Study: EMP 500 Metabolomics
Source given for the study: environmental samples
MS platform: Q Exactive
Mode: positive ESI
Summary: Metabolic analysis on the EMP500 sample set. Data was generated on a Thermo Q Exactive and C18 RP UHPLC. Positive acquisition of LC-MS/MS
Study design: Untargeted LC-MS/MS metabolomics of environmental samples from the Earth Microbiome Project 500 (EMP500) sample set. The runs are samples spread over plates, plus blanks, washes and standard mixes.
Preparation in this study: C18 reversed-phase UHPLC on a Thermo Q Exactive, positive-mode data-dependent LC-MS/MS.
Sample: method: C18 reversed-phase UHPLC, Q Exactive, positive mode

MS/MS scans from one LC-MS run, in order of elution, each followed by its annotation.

{"SpectrumId": 1, "Charge": "1+", "RtSec": 16, "Precursor": 206.0458, "peakList": [[73.0287,3,"C3H5O2+"],[84.9598,14],[85.0284,2,"C4H5O2+"],[86.0965,20,"C5H12N+"],[126.0890,4,"C5H13NNaO+ (SO3 lost)"],[146.9723,52,"C2H4NaO4S+ (C3H9N lost)"],[177.0611,2],[189.9548,3],[206.0458,100,"C5H13NNaO4S+ precursor"]]}
Assignment: Ion C5H13NNaO4S+, likely [M+Na]+ of C5H13NO4S; structure open.
Chance of each structure for C5H13NO4S [M+Na]+: choline sulfate, C[N+](C)(C)CCOS(=O)(=O)[O-]: 47% | not listed: 53%

{"SpectrumId": 2, "Charge": "1+", "RtSec": 24, "Precursor": 370.1361, "peakList": [[178.0723,10],[192.0881,4],[194.0667,7],[220.0831,42],[232.9281,14],[238.0936,100,"C9H12N5O3+"],[239.0965,5],[250.9381,7]]}
Assignment: Ion C14H20N5O7+, likely [M+H]+ of C14H19N5O7; structure open.

{"SpectrumId": 3, "Charge": "1+", "RtSec": 30, "Precursor": 279.1005, "peakList": [[56.0500,19,"C3H6N+"],[61.0112,4,"C2H5S+"],[70.0655,10],[84.0445,42,"C4H6NO+"],[84.9598,5],[102.0550,6,"C4H8NO2+"],[104.0529,72,"C4H10NS+"],[130.0499,15,"C5H8NO3+"],[133.0318,71,"C5H9O2S+"],[149.0233,8],[150.0584,100,"C5H12NO2S+"],[168.0656,8,"C8H10NO3+"],[216.0685,10,"C9H14NO3S+ (CH5NO2 lost)"],[237.9088,4],[262.0741,6,"C10H16NO5S+ (NH3 lost)"],[279.0988,17,"C10H19N2O5S+ precursor"]]}
Assignment: gamma-Glutamylmethionine, C10H18N2O5S, [M+H]+, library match (level 2). SMILES CSCCC(NC(=O)CCC(N)C(=O)O)C(=O)O

{"SpectrumId": 4, "Charge": "1+", "RtSec": 79, "Precursor": 266.1020, "peakList": [[89.0599,7,"C4H9O2+"],[190.0866,6,"C11H12NO2+ (C2H4O3 lost)"],[206.0814,37,"C11H12NO3+ (C2H4O2 lost)"],[220.0976,7,"C12H14NO3+ (CH2O2 lost)"],[237.9089,8],[247.1437,7],[248.0917,100,"C13H14NO4+ (H2O lost)"],[249.0945,10],[266.1021,52,"C13H16NO5+ precursor"]]}
Assignment: Ion C13H16NO5+, likely [M+H]+ of C13H15NO5; structure open.

{"SpectrumId": 5, "Charge": "1+", "RtSec": 85, "Precursor": 252.1230, "peakList": [[192.1020,49,"C11H14NO2+ (C2H4O2 lost)"],[234.1126,100,"C13H16NO3+ (H2O lost)"],[235.1172,6],[252.1227,65,"C13H18NO4+ precursor"]]}
Assignment: Ion C13H18NO4+, likely [M+H]+ of C13H17NO4; structure open.
Chance of each structure for C13H17NO4 [M+H]+: methyl 2-hydroxy-2-(3-morpholin-4-ylphenyl)acetate, COC(=O)C(O)c1cccc(N2CCOCC2)c1: 5% | methyl 2-hydroxy-2-(2-morpholin-4-ylphenyl)acetate, COC(=O)C(O)c1ccccc1N1CCOCC1: 5% | not listed: 90%

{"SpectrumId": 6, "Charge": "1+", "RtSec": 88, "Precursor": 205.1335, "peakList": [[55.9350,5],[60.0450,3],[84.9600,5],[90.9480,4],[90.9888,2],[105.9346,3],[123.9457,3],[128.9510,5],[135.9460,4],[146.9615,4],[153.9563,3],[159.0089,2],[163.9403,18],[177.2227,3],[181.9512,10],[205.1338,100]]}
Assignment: No confident match or formula.

{"SpectrumId": 7, "Charge": "1+", "RtSec": 102, "Precursor": 235.1442, "peakList": [[57.0705,4,"C4H9+"],[79.0546,6,"C6H7+"],[84.9599,8],[102.0916,5,"C5H12NO+"],[111.0438,4,"C6H7O2+"],[113.9643,5],[131.9749,6],[141.0913,4,"C8H13O2+ (C5H6N2 lost)"],[150.1151,7],[173.0814,4],[179.1071,13,"C11H15O2+ (C2H4N2 lost)"],[189.1404,4],[202.1114,5],[210.7595,4],[217.1341,84,"C13H17N2O+ (H2O lost)"],[218.1194,4],[230.9585,7],[235.1453,100,"C13H19N2O2+ precursor"]]}
Assignment: Ion C13H19N2O2+, likely [M+H]+ of C13H18N2O2; structure open.

{"SpectrumId": 8, "Charge": "1+", "RtSec": 111, "Precursor": 328.1963, "peakList": [[59.0499,15,"C3H7O+"],[73.0290,11,"C3H5O2+"],[87.0446,7,"C4H7O2+"],[89.0598,67,"C4H9O2+"],[117.0546,100,"C5H9O3+"],[133.0860,36,"C6H13O3+"],[161.0815,6,"C7H13O4+"],[177.1128,12,"C8H17O4+"],[197.0797,6],[283.1757,7,"C12H27O7+ (CH3NO lost)"],[311.1711,13,"C13H27O8+ (NH3 lost)"]]}
Assignment: Ion C13H30NO8+, likely [M+NH4]+ of C13H26O8; structure open.
Chance of each structure for C13H26O8 [M+NH4]+: O=COCCOCCOCCOCCOCCOCCO: 45% | COC(=O)COCCOCCOCCOCCOCCO: 11% | not listed: 44%

{"SpectrumId": 9, "Charge": "1+", "RtSec": 112, "Precursor": 280.1537, "peakList": [[130.0653,20,"C9H8N+"],[158.0603,6],[175.0628,8],[190.0863,100,"C11H12NO2+ (C4H10O2 lost)"],[191.0900,6],[248.1283,9,"C14H18NO3+ (CH4O lost)"],[280.1539,33,"C15H22NO4+ precursor"]]}
Assignment: Tentative composition C15H22NO4+.

{"SpectrumId": 10, "Charge": "1+", "RtSec": 113, "Precursor": 249.1597, "peakList": [[83.0857,1,"C6H11+"],[84.9600,2],[162.0430,5],[163.1230,5,"C10H15N2+ (C4H6O2 lost)"],[164.1309,34,"C10H16N2+•"],[192.9109,3],[203.0573,2],[205.1706,7,"C13H21N2+ (CO2 lost)"],[210.9220,2],[218.0811,8],[220.9080,2],[226.9240,2],[226.9543,2],[230.1375,2],[231.1490,34,"C14H19N2O+ (H2O lost)"],[232.1326,2,"C14H18NO2+ (NH3 lost)"],[232.1529,2],[249.1596,100,"C14H21N2O2+ precursor"]]}
Assignment: Composition C14H21N2O2+; not identified further.

{"SpectrumId": 11, "Charge": "1+", "RtSec": 119, "Precursor": 205.0974, "peakList": [[115.0390,7],[145.0762,13,"C9H9N2+ (C2H4O2 lost)"],[146.0599,3,"C9H8NO+ (C2H5NO lost)"],[173.0712,44,"C10H9N2O+ (CH4O lost)"],[187.0870,3,"C11H11N2O+ (H2O lost)"],[188.0947,73,"C11H12N2O+•"],[189.0975,3],[205.0973,100,"C11H13N2O2+ precursor"]]}
Assignment: Composition C11H13N2O2+; not identified further.

{"SpectrumId": 12, "Charge": "1+", "RtSec": 121, "Precursor": 444.2444, "peakList": [[86.0965,5],[87.0441,5,"C4H7O2+"],[89.0598,100,"C4H9O2+"],[99.0440,29,"C5H7O2+"],[101.0598,46,"C5H9O2+"],[133.0860,64,"C6H13O3+"],[145.0496,91,"C6H9O4+"],[145.0862,16,"C7H13O3+"],[177.1125,13,"C8H17O4+"],[189.0757,17,"C8H13O5+"],[233.1028,18,"C10H17O6+"],[321.1550,5],[327.1992,10],[409.2093,12,"C18H33O10+ (H2O + NH3 lost)"]]}
Assignment: Ion C18H38NO11+, likely [M+NH4]+ of C18H34O11; structure open.
Chance of each structure for C18H34O11 [M+NH4]+: O=C(O)CCC(=O)OCCOCCOCCOCCOCCOCCOCCO (in silico): 15% | not listed: 85%

{"SpectrumId": 13, "Charge": "1+", "RtSec": 122, "Precursor": 488.3066, "peakList": [[59.9566,5],[70.0657,11],[83.0496,37,"C5H7O+"],[86.0968,9],[87.0444,32,"C4H7O2+"],[89.0599,78,"C4H9O2+"],[101.0598,100,"C5H9O2+"],[102.0920,27],[109.0652,6,"C7H9O+"],[131.0700,9,"C6H11O3+"],[133.0864,55,"C6H13O3+"],[177.1133,10,"C8H17O4+"],[186.1127,11,"C9H16NO3+"]]}
Assignment: Composition C21H46NO11+; not identified further.

{"SpectrumId": 14, "Charge": "1+", "RtSec": 147, "Precursor": 247.1078, "peakList": [[124.0870,17],[186.0792,2],[229.0974,33,"C13H13N2O2+ (H2O lost)"],[247.1078,100,"C13H15N2O3+ precursor"]]}
Assignment: Ion C13H15N2O3+, likely [M+H]+ of C13H14N2O3; structure open.
Chance of each structure for C13H14N2O3 [M+H]+: Caerulomycin G, COc1cc(CO)nc(-c2ccccn2)c1OC: 22% | not listed: 78%

{"SpectrumId": 15, "Charge": "1+", "RtSec": 150, "Precursor": 348.1804, "peakList": [[89.0597,6],[206.0820,16,"C11H12NO3+"],[207.0888,8],[262.1070,11,"C14H16NO4+ (C5H10O lost)"],[330.1697,100,"C19H24NO4+ (H2O lost)"],[331.1737,14],[348.1809,53,"C19H26NO5+ precursor"]]}
Assignment: Composition C19H26NO5+; not identified further.

{"SpectrumId": 16, "Charge": "1+", "RtSec": 152, "Precursor": 441.3437, "peakList": [[88.1122,10,"C5H14N+"],[89.0597,10],[100.1121,23,"C6H14N+"],[128.0706,18,"C6H10NO2+"],[170.1541,45,"C10H20NO+"],[182.1539,23,"C11H20NO+"],[198.1489,96,"C11H20NO2+"],[209.1652,23,"C12H21N2O+"],[210.1490,100,"C12H20NO2+"],[227.1756,16,"C12H23N2O2+"],[244.2021,30,"C12H26N3O2+"],[297.2530,23,"C17H33N2O2+"],[314.2797,21,"C17H36N3O2+"],[336.2272,12],[337.2115,24],[423.3330,10,"C23H43N4O3+ (H2O lost)"],[424.3170,38,"C23H42N3O4+ (NH3 lost)"],[441.3437,60,"C23H45N4O4+ precursor"]]}
Assignment: Ion C23H45N4O4+, likely [M+H]+ of C23H44N4O4; structure open.

{"SpectrumId": 17, "Charge": "1+", "RtSec": 153, "Precursor": 336.2172, "peakList": [[318.2062,100,"C19H28NO3+ (H2O lost)"],[319.2094,11],[336.2174,30,"C19H30NO4+ precursor"]]}
Assignment: Ion C19H30NO4+, likely [M+H]+ of C19H29NO4; structure open.
Chance of each structure for C19H29NO4 [M+H]+: Cinnabaramide A, CCCCCCC1C(=O)NC2(C(O)C3C=CCCC3)C(=O)OC12C: 28% | not listed: 72%

{"SpectrumId": 18, "Charge": "1+", "RtSec": 167, "Precursor": 380.1497, "peakList": [[240.1022,3,"C15H14NO2+"],[318.1118,4,"C20H16NO3+ (C2H6O2 lost)"],[329.1046,12,"C21H15NO3+•"],[332.1290,5,"C21H18NO3+ (CH4O2 lost)"],[334.1065,5,"C20H16NO4+ (C2H6O lost)"],[334.1439,14,"C21H20NO3+ (CH2O2 lost)"],[344.1282,17,"C22H18NO3+ (2 H2O lost)"],[347.1148,3],[362.1389,68,"C22H20NO4+ (H2O lost)"],[363.1424,6],[380.1496,100,"C22H22NO5+ precursor"]]}
Assignment: Ion C22H22NO5+, likely [M+H]+ of C22H21NO5; structure open. Class: Quinolines and derivatives.
Chance of each structure for C22H21NO5 [M+H]+: COc1c(C)[nH]c2ccc3c(c2c1=O)C1CCC(O1)C3(O)c1ccccc1O (in silico): 6% | COc1c(CO)[nH]c2ccc3c(c2c1=O)C1CCC(O)C3(c2ccccc2)O1 (in silico): 6% | COc1c(C)[nH]c2ccc3c(c2c1=O)C1CCC(O1)C3(O)c1cccc(O)c1 (in silico): 3% | not listed: 85%

{"SpectrumId": 19, "Charge": "1+", "RtSec": 170, "Precursor": 424.1757, "peakList": [[80.9480,2],[89.0599,2],[99.0442,2,"C5H7O2+"],[187.2164,2],[240.1016,4,"C15H14NO2+"],[244.1459,2],[260.1222,2],[286.1086,4,"C16H16NO4+"],[350.7092,2],[352.1188,3,"C20H18NO5+ (C4H8O lost)"],[364.1545,2,"C22H22NO4+ (C2H4O2 lost)"],[378.1704,7,"C23H24NO4+ (CH2O2 lost)"],[403.0696,2],[406.1655,21,"C24H24NO5+ (H2O lost)"],[424.1758,100,"C24H26NO6+ precursor"]]}
Assignment: Tentative composition C24H26NO6+.

{"SpectrumId": 20, "Charge": "1+", "RtSec": 171, "Precursor": 230.1752, "peakList": [[109.1012,7,"C8H13+"],[111.0805,6,"C7H11O+"],[119.0856,7,"C9H11+"],[121.1012,28,"C9H13+"],[135.1171,6,"C10H15+ (C2H9NO3 lost)"],[137.0962,36,"C9H13O+ (C3H11NO2 lost)"],[149.1326,21,"C11H17+ (CH7NO3 lost)"],[153.1276,5,"C10H17O+ (C2H7NO2 lost)"],[177.1275,33,"C12H17O+ (2 H2O + NH3 lost)"],[195.1382,100,"C12H19O2+ (H2O + NH3 lost)"],[196.1411,5],[213.1485,10,"C12H21O3+ (NH3 lost)"]]}
Assignment: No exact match. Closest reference: 2-((1S)-1-Hydroxypentyl)-4-methoxy-2,3-dihydropyran-6-one, CCCCC(O)C1CC(OC)=CC(=O)O1 ([M+NH4]+ 232.1543), shifted by -1.9793 (+CH2 -O). Likely C12H20O3, observed as [M+NH4]+. The link is tentative.

{"SpectrumId": 21, "Charge": "1+", "RtSec": 172, "Precursor": 392.1497, "peakList": [[121.0649,8,"C8H9O+"],[149.0235,12,"C8H5O3+"],[227.0943,6],[240.1020,4,"C15H14NO2+"],[284.0912,5,"C16H14NO4+"],[331.1203,7],[332.1275,11,"C21H18NO3+ (C2H4O2 lost)"],[333.1346,6],[346.1442,28,"C22H20NO3+ (CH2O2 lost)"],[348.1598,90,"C22H22NO3+ (CO2 lost)"],[349.1631,10],[364.1570,4,"C22H22NO4+ (CO lost)"],[392.1496,100,"C23H22NO5+ precursor"]]}
Assignment: Composition C23H22NO5+; not identified further.

{"SpectrumId": 22, "Charge": "1+", "RtSec": 175, "Precursor": 223.0967, "peakList": [[177.0911,38,"C11H13O2+ (CH2O2 lost)"],[205.0861,100,"C12H13O3+ (H2O lost)"],[206.0894,7],[223.0969,28,"C12H15O4+ precursor"]]}
Assignment: Composition C12H15O4+; not identified further.

{"SpectrumId": 23, "Charge": "1+", "RtSec": 183, "Precursor": 315.1334, "peakList": [[241.0973,10,"C14H13N2O2+ (C3H6O2 lost)"],[241.1336,38,"C15H17N2O+ (C2H2O3 lost)"],[242.1373,3],[256.1209,4,"C15H16N2O2+•"],[269.1278,4,"C16H17N2O2+ (CH2O2 lost)"],[283.0604,6],[300.1100,5,"C16H16N2O4+•"],[315.1333,100,"C17H19N2O4+ precursor"]]}
Assignment: Ion C17H19N2O4+, likely [M+H]+ of C17H18N2O4; structure open.

{"SpectrumId": 24, "Charge": "1+", "RtSec": 184, "Precursor": 336.2173, "peakList": [[67.0545,4,"C5H7+"],[80.9480,15],[83.0495,5,"C5H7O+"],[95.0858,5,"C7H11+"],[123.0800,4,"C8H11O+"],[123.1168,29,"C9H15+"],[202.0862,4],[206.0810,16,"C11H12NO3+"],[290.0810,5],[291.0848,5],[318.2064,100,"C19H28NO3+ (H2O lost)"],[319.2095,12],[336.2195,41,"C19H30NO4+ precursor"]]}
Assignment: Tentative composition C19H30NO4+.

{"SpectrumId": 25, "Charge": "1+", "RtSec": 185, "Precursor": 359.1128, "peakList": [[50.9400,2],[69.0338,14,"C4H5O+"],[74.0967,2],[81.0701,2,"C6H9+"],[89.1198,2],[104.0450,2],[109.1015,2,"C8H13+"],[122.9825,2],[123.1168,4],[155.8958,2],[175.0975,2],[298.0550,2],[298.0821,17,"C17H14O5+•"],[326.0791,8,"C18H14O6+•"],[342.1669,2],[343.0830,4,"C18H15O7+ (CH4 lost)"],[344.0897,8,"C18H16O7+•"],[359.1130,100,"C19H19O7+ precursor"]]}
Assignment: Ion C19H19O7+, likely [M+H]+ of C19H18O7; structure open.
Chance of each structure for C19H18O7 [M+H]+: COc1cc(-c2cc(=O)c3c(O)c(C)c(O)cc3o2)cc(OC)c1OC: 5% | COc1cc(OC)cc(-c2oc3cc(OC)cc(OC)c3c(=O)c2O)c1: 4% | 3'-Hydroxy-4',5',7,8-tetramethoxyflavone, COc1cc(-c2cc(=O)c3ccc(OC)c(OC)c3o2)cc(O)c1OC: 4% | not listed: 87%

{"SpectrumId": 26, "Charge": "1+", "RtSec": 192, "Precursor": 321.0967, "peakList": [[165.0547,21,"C9H9O3+"],[205.0859,5,"C12H13O3+"],[215.0705,14,"C13H11O3+"],[217.0861,5,"C13H13O3+"],[219.1018,7,"C13H15O3+"],[243.0648,8,"C14H11O4+ (C2H6O3 lost)"],[244.0719,5],[247.0966,55,"C14H15O4+ (C2H2O3 lost)"],[260.0677,17,"C14H12O5+•"],[261.0750,9,"C14H13O5+ (C2H4O2 lost)"],[275.0913,10,"C15H15O5+ (CH2O2 lost)"],[288.0629,11,"C15H12O6+•"],[303.0860,42,"C16H15O6+ (H2O lost)"],[321.0967,100,"C16H17O7+ precursor"]]}
Assignment: Ion C16H17O7+, likely [M+H]+ of C16H16O7; structure open.

{"SpectrumId": 27, "Charge": "1+", "RtSec": 194, "Precursor": 352.2128, "peakList": [[70.0655,100,"C4H8N+"],[116.0705,28,"C5H10NO2+"],[149.1321,4,"C11H17+"],[183.0263,4],[195.1380,7,"C12H19O2+"],[241.7616,4],[306.2063,56,"C18H28NO3+ (CH2O2 lost)"],[334.2023,6,"C19H28NO4+ (H2O lost)"],[352.2122,14,"C19H30NO5+ precursor"]]}
Assignment: Ion C19H30NO5+, likely [M+H]+ of C19H29NO5; structure open. Class: Carboxylic acids and derivatives.

{"SpectrumId": 28, "Charge": "1+", "RtSec": 199, "Precursor": 418.3065, "peakList": [[400.2961,100,"C24H38N3O2+ (H2O lost)"],[401.2983,13],[418.3061,12,"C24H40N3O3+ precursor"]]}
Assignment: Composition C24H40N3O3+; not identified further.
Chance of each structure for C24H39N3O3 [M+H]+: CCC(C)C=CCCC1(C)CC2CCC3C(C(=O)[O-])C4(CCCC(C)O4)NC(=[N+]23)N1: 28% | not listed: 72%

{"SpectrumId": 29, "Charge": "1+", "RtSec": 211, "Precursor": 213.1849, "peakList": [[55.0546,27,"C4H7+"],[57.0703,32,"C4H9+"],[69.0702,100,"C5H9+"],[71.0858,31,"C5H11+"],[81.0702,51,"C6H9+"],[83.0856,58,"C6H11+"],[88.0758,34],[93.0697,39,"C7H9+"],[95.0854,61,"C7H11+"],[97.0647,42,"C6H9O+"],[97.1011,59,"C7H13+"],[107.0855,46,"C8H11+"],[121.1013,61],[131.9298,21],[135.1169,65,"C10H15+ (C3H10O2 lost)"],[149.9400,51],[177.1639,55,"C13H21+ (2 H2O lost)"],[195.1735,28,"C13H23O+ (H2O lost)"]]}
Assignment: Composition C13H25O2+; not identified further.
Chance of each structure: 13-Hydroxytridecanoic acid, O=C(O)CCCCCCCCCCCCO as [M+H-H2O]+: 4% | delta-Tridecalactone, CCCCCCCCC1CCCC(=O)O1 as [M+H]+: 4% | 8-hydroxytridecanoic acid, CCCCCC(O)CCCCCCC(=O)O as [M+H-H2O]+: 3% | not listed: 89%
